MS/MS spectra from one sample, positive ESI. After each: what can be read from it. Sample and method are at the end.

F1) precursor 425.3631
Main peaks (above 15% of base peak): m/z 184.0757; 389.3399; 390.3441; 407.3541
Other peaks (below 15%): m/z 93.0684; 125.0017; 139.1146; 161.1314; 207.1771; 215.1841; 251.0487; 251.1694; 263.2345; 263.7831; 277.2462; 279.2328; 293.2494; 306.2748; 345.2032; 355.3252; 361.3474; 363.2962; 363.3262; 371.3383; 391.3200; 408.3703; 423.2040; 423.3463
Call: Unknown. tR 9.6 min.

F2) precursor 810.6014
Main peaks (above 15% of base peak): m/z 184.0731
Other peaks (below 15%): m/z 86.0963; 124.9994 [C2H6O4P+]; 185.0773; 810.6017 [C46H85NO8P+ (precursor)]
Call: [M+H]+ of PC 38:4, C46H84NO8P (rule-based lipid annotation). tR 9.6 min.

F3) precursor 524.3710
Main peaks (above 15% of base peak): m/z 104.1071 [C5H14NO+]; 124.9994 [C2H6O4P+]; 184.0740; 524.3692 [C26H55NO7P+ (precursor)]
Other peaks (below 15%): m/z 86.0603 [C4H8NO+]; 86.0962 [C5H12N+]; 121.1010; 143.0887; 166.0620 [C5H13NO3P+]; 181.0262; 185.0751; 227.0644; 342.3120; 384.2718; 403.3737; 421.2209; 431.3546; 458.2817; 461.3696; 468.4395; 469.0500; 476.3909; 506.3664; 507.3505; 508.3075; 521.3068; 521.3793; 522.3597
Call: lysophosphatidylcholine; LPC 18:0; C26H54NO7P; [M+H]+. Branching and the place of the chain on the backbone are not determined. tR 9.7 min.

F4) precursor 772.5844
Main peaks (above 15% of base peak): m/z 184.0735; 772.5904 [C43H83NO8P+ (precursor)]
Other peaks (below 15%): m/z 124.9998 [C2H6O4P+]; 185.0766; 768.5993; 769.5897; 770.5906
Call: Composition C43H83NO8P+; not identified further. Likely class: Glycerophospholipids. Confidence 1.00. tR 9.7 min.

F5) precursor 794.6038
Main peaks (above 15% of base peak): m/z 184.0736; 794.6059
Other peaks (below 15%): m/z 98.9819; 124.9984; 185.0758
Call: ether phosphatidylcholine; PC O-38:5; C46H84NO7P; [M+H]+. Only the total of carbons and double bonds is known. tR 9.7 min.

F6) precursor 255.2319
Main peaks (above 15% of base peak): m/z 81.0702 [C6H9+ (C10H22O2 lost)]; 83.0861 [C6H11+ (C10H20O2 lost)]; 85.0999; 93.0717; 95.0852 [C7H11+ (C9H20O2 lost)]; 97.0654 [C6H9O+ (C10H22O lost)]; 97.1013 [C7H13+ (C9H18O2 lost)]; 101.0580; 109.1010 [C8H13+ (C8H18O2 lost)]; 111.0807 [C7H11O+ (C9H20O lost)]; 111.1161 [C8H15+ (C8H16O2 lost)]; 121.1025; 123.1169 [C9H15+ (C7H16O2 lost)]; 125.0984; 129.0928; 135.1166 [C10H15+ (C6H16O2 lost)]; 139.1143; 143.1079; 149.1326; 153.1272 [C10H17O+ (C6H14O lost)]; 157.1234; 163.1515; 167.1423 [C11H19O+ (C5H12O lost)]; 172.1439; 181.1607; 185.1519; 219.2116 [C16H27+ (2 H2O lost)]; 237.2214 [C16H29O+ (H2O lost)]
Call: Composition C16H31O2+; not identified further. Confidence 1.00. tR 9.8 min.

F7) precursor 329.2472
Main peaks (above 15% of base peak): m/z 329.2477 [C22H33O2+ (precursor)]
Other peaks (below 15%): m/z 81.0705 [C6H9+]; 91.0540 [C7H7+]; 93.0694 [C7H9+]; 95.0861 [C7H11+]; 107.0864 [C8H11+]; 109.1012 [C8H13+]; 117.0701 [C9H9+]; 119.0859 [C9H11+]; 121.1019 [C9H13+]; 131.0853 [C10H11+ (C12H22O2 lost)]; 133.1012 [C10H13+ (C12H20O2 lost)]; 135.1176 [C10H15+ (C12H18O2 lost)]; 145.1027; 147.1165 [C11H15+ (C11H18O2 lost)]; 149.0983; 149.1338; 159.1169 [C12H15+ (C10H18O2 lost)]; 161.1326 [C12H17+ (C10H16O2 lost)]; 163.1452; 173.1324 [C13H17+ (C9H16O2 lost)]; 175.1489 [C13H19+ (C9H14O2 lost)]; 187.1489 [C14H19+ (C8H14O2 lost)]; 189.1662; 201.1660; 207.1388 [C13H19O2+ (C9H14 lost)]; 215.1807; 311.2357
Call: Composition C22H33O2+; not identified further. Confidence 1.00. tR 9.9 min.

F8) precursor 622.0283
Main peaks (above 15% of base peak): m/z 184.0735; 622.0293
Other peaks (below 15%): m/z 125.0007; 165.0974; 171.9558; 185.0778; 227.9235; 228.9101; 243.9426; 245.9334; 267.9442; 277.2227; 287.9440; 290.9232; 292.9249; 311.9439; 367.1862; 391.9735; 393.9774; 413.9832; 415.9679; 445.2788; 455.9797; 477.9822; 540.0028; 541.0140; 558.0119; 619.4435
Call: No confident match or formula. tR 9.9 min.

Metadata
Organism or sample type: Homo sapiens
Instrument: maXis 4G
Study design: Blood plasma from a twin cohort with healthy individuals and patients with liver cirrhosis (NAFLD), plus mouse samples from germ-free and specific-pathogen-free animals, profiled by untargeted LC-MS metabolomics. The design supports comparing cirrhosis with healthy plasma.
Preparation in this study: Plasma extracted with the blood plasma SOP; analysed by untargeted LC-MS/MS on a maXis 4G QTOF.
Clinical group: healthy
Material: blood plasma
Title: Nobel twin study blood plasma
Tags: blood, serum, twins, NAFLD, Cirrhosis
Repository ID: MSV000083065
